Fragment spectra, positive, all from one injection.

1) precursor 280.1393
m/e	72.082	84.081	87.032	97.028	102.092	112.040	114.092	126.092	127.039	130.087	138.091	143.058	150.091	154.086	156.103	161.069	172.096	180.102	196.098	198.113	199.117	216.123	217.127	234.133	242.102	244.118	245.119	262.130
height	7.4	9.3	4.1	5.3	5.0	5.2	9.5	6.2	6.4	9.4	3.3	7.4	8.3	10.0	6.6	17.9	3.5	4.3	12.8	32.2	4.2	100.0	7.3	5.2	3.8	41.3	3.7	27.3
assignment	C4H10N+	C5H10N+	-	C5H5O2+	C5H12NO+	C5H6NO2+	C6H12NO+	C7H12NO+	C6H7O3+	C6H12NO2+	-	-	C9H12NO+	C8H12NO2+	C8H14NO2+	-	-	C10H14NO2+	C10H14NO3+	C10H16NO3+	-	C10H18NO4+	-	C10H20NO5+	-	C11H18NO5+	-	C11H20NO6+
ID: C11H22NO7+; most likely C11H21NO7 as [M+H]+. No structure assigned. Retention 0.3 min.
Chance of each structure for C11H21NO7 [M+H]+: CC(C)C(NCC(=O)C(O)C(O)C(O)CO)C(=O)O 22%; N-(1-Deoxy-1-fructosyl)valine, CC(C)C(NCC1(O)OC(CO)C(O)C1O)C(=O)O 20%; N-(1-deoxy-fructopyranos-1-yl)-valine betaine, CC(C)C(NCC1(O)OCC(O)C(O)C1O)C(=O)O 19%; CC(C)C(NC(C=O)C(O)C(O)C(O)CO)C(=O)O 8%; other 31%

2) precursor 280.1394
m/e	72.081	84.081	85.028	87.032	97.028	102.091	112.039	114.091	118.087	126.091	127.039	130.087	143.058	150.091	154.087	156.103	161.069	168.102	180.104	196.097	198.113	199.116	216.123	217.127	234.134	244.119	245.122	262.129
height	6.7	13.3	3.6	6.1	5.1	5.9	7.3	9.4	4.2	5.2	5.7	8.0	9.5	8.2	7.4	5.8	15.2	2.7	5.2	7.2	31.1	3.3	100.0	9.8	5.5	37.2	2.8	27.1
assignment	C4H10N+	C5H10N+	-	-	C5H5O2+	C5H12NO+	C5H6NO2+	C6H12NO+	C5H12NO2+	C7H12NO+	C6H7O3+	C6H12NO2+	-	C9H12NO+	C8H12NO2+	C8H14NO2+	-	-	-	C10H14NO3+	C10H16NO3+	-	C10H18NO4+	-	C10H20NO5+	C11H18NO5+	-	C11H20NO6+
ID: C11H22NO7+; most likely C11H21NO7 as [M+H]+. No structure assigned. Class: Carboxylic acids and derivatives. Retention 0.4 min.
Chance of each structure for C11H21NO7 [M+H]+: CC(C)C(NCC(=O)C(O)C(O)C(O)CO)C(=O)O 22%; N-(1-Deoxy-1-fructosyl)valine, CC(C)C(NCC1(O)OC(CO)C(O)C1O)C(=O)O 20%; N-(1-deoxy-fructopyranos-1-yl)-valine betaine, CC(C)C(NCC1(O)OCC(O)C(O)C1O)C(=O)O 19%; CC(C)C(NC(C=O)C(O)C(O)C(O)CO)C(=O)O 8%; other 31%

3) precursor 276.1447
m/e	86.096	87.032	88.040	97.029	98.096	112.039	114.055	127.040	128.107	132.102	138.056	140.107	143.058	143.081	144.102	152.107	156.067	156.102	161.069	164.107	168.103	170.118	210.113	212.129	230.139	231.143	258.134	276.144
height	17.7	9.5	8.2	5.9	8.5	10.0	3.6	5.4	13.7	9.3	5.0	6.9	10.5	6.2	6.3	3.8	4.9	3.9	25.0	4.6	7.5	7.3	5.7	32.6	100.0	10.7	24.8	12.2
assignment	C5H12N+	-	C3H6NO2+	C5H5O2+	C6H12N+	C5H6NO2+	-	-	C7H14NO+	C6H14NO2+	C7H8NO2+	C8H14NO+	-	-	C7H14NO2+	-	C7H10NO3+	-	-	C10H14NO+	C9H14NO2+	C9H16NO2+	C11H16NO3+	C11H18NO3+	C11H20NO4+	-	C12H20NO5+	C12H22NO6+ (precursor)
ID: The ion is C12H22NO6+. Retention 0.4 min.
Chance of each structure for C12H23NO7 [M+H-H2O]+: CC(C)CC(NCC(=O)C(O)C(O)C(O)CO)C(=O)O 18%; CC(C)CC(NC(C=O)C(O)C(O)C(O)CO)C(=O)O 16%; other 66%

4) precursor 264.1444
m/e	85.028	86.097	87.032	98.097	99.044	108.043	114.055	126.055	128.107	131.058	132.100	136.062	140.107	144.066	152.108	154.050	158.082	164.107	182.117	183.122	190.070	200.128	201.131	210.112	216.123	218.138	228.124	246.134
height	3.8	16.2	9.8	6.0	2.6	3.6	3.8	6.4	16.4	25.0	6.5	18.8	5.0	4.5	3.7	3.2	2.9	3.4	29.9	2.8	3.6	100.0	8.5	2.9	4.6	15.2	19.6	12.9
assignment	-	C5H12N+	-	C6H12N+	-	-	-	C6H8NO2+	C7H14NO+	-	C6H14NO2+	C4H10NO4+	C8H14NO+	C6H10NO3+	-	-	-	-	C10H16NO2+	-	-	C10H18NO3+	-	-	C10H18NO4+	C10H20NO4+	C11H18NO4+	C11H20NO5+
ID: C11H22NO6+; most likely C11H21NO6 as [M+H]+. No structure assigned. Retention 0.5 min.
Chance of each structure for C11H21NO6 [M+H]+: CC(C)CC(NCC(=O)C(O)C(O)CO)C(=O)O 19%; CC(C)CC(NCC1(O)OCC(O)C1O)C(=O)O (in silico) 16%; other 65%

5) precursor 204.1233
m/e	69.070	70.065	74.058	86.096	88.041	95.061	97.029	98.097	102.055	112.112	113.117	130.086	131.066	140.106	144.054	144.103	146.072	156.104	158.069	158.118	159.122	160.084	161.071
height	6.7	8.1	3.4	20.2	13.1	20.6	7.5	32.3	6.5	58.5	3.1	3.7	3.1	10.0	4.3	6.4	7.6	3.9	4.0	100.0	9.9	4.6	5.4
assignment	C5H9+	C4H8N+	-	C5H12N+	-	-	C5H5O2+	C6H12N+	C4H8NO2+	C7H14N+	-	-	-	C8H14NO+	-	C7H14NO2+	-	-	-	C8H16NO2+	-	-	-
ID: The ion is C9H18NO4+. Retention 0.5 min.

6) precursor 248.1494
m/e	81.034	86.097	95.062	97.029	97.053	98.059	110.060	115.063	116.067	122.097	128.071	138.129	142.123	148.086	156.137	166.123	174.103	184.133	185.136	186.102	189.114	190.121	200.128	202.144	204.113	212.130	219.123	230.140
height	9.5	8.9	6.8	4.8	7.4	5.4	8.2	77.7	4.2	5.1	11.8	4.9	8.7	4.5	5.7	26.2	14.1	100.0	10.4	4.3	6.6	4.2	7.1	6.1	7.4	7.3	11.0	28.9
assignment	C5H5O+	C5H12N+	-	C5H5O2+	-	C5H8NO+	C6H8NO+	-	-	C8H12N+	C6H10NO2+	-	C8H16NO+	-	C9H18NO+	C10H16NO+	-	C10H18NO2+	-	-	-	-	C10H18NO3+	C10H20NO3+	-	C11H18NO3+	C10H19O5+	C11H20NO4+
ID: C11H22NO5+; most likely C11H21NO5 as [M+H]+. No structure assigned. Retention 0.5 min.

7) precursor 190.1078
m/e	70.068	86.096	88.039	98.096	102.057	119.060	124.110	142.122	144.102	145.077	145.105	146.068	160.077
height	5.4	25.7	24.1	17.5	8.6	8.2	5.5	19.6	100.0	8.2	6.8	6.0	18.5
assignment	-	C5H12N+	C3H6NO2+	C6H12N+	-	-	-	-	C7H14NO2+	-	-	-	-
ID: The ion is C8H16NO4+. Retention 0.5 min.

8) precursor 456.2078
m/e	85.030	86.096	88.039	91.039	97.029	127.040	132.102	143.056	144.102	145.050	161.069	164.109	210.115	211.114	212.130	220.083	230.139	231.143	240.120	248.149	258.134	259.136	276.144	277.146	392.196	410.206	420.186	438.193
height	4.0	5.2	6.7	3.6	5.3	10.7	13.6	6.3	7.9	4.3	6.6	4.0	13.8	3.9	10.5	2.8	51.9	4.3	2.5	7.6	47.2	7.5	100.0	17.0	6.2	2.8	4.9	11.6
assignment	-	C5H12N+	C3H6NO2+	-	C5H5O2+	C6H7O3+	C6H14NO2+	-	C7H14NO2+	C6H9O4+	-	-	-	-	C11H18NO3+	-	C11H20NO4+	-	-	C11H22NO5+	C12H20NO5+	-	C12H22NO6+	-	-	-	C18H30NO10+	C18H32NO11+
ID: C18H34NO12+; most likely C18H33NO12 as [M+H]+. No structure assigned. Retention 0.5 min.
Chance of each structure for C18H33NO12 [M+H]+: CC(C)CC(NCC1(O)OCC(O)C(OC2OC(CO)C(O)C(O)C2O)C1O)C(=O)O 23%; CC(C)CC(NCC1(O)OC(CO)C(OC2OC(CO)C(O)C(O)C2O)C1O)C(=O)O 13%; other 64%

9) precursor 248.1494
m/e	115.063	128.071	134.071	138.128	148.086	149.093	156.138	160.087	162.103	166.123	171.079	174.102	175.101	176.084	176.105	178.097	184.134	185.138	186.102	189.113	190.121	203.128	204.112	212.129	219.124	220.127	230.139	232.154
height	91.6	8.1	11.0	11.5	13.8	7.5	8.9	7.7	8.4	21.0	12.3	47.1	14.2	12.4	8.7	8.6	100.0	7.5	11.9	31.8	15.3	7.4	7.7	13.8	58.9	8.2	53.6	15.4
assignment	-	C6H10NO2+	-	C9H16N+	-	-	C9H18NO+	-	-	C10H16NO+	-	-	-	-	-	-	C10H18NO2+	-	-	C9H17O4+	-	C10H19O4+	-	C11H18NO3+	C10H19O5+	-	C11H20NO4+	-
ID: C11H22NO5+; most likely C11H21NO5 as [M+H]+. No structure assigned. Retention 0.6 min.

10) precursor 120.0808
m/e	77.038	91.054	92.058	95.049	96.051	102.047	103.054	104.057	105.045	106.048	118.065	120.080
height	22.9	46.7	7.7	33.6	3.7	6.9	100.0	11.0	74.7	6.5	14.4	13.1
assignment	C6H5+	C7H7+	-	-	-	-	C8H7+	-	-	-	-	C8H10N+ (precursor)
ID: The ion is C8H10N+. Retention 0.6 min.

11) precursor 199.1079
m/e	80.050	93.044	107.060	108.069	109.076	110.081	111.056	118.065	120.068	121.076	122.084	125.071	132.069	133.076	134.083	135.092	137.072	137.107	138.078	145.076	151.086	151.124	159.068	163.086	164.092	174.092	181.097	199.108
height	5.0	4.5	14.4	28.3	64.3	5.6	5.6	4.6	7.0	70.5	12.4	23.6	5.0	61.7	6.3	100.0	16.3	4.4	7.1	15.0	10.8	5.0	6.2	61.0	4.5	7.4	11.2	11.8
assignment	C5H6N+	C5H5N2+	C6H7N2+	-	C6H9N2+	-	C5H7N2O+	C8H8N+	-	C7H9N2+	-	C6H9N2O+	-	C8H9N2+	-	C8H11N2+	C7H9N2O+	C8H13N2+	-	C9H9N2+	C8H11N2O+	-	-	C9H11N2O+	-	-	C9H13N2O2+	C9H15N2O3+ (precursor)
ID: C9H15N2O3+; most likely C9H14N2O3 as [M+H]+. No structure assigned. Class: Diazines. Retention 0.7 min.
Chance of each structure for C9H14N2O3 [M+H]+: 2-Methyl-3-(2',3',4'-trihydroxybutyl)pyrazine, Cc1nccnc1CC(O)C(O)CO 36%; 4-(6-methylpyrazin-2-yl)butane-1,2,3-triol, Cc1cncc(CC(O)C(O)CO)n1 17%; other 47%

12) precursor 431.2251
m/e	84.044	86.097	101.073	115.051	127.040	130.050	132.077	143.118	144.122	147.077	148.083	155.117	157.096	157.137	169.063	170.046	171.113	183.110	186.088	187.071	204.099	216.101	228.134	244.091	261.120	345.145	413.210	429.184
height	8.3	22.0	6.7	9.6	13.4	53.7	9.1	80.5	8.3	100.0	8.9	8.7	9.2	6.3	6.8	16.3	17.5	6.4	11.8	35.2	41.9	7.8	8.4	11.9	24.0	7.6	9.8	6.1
assignment	C4H6NO+	C5H12N+	-	C4H7N2O2+	C6H7O3+	C5H8NO3+	C4H10N3O2+	C7H15N2O+	-	C5H11N2O3+	-	C8H15N2O+	C7H13N2O2+	-	C12H9O+	-	C8H15N2O2+	-	-	-	-	C13H14NO2+	C10H18N3O3+	C9H14N3O5+	-	-	C17H29N6O6+	-
ID: C17H31N6O7+; most likely C17H30N6O7 as [M+H]+. No structure assigned. Retention 0.7 min.
Chance of each structure for C17H30N6O7 [M+H]+: CC(C)CC(NC(=O)CN)C(=O)NCC(=O)NCC(=O)NC(CCC(N)=O)C(=O)O (in silico) 10%; other 90%

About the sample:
Source given for the study: food metagenome
Acquired on: maXis
Preparation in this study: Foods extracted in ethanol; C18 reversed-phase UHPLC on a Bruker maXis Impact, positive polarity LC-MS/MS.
Sample: dose: 1x dilution; method: C18 RP-UHPLC, positive mode, maXis Impact; extract: ethanol; material: food
Title: FOOD Project - Plate 1
Tags: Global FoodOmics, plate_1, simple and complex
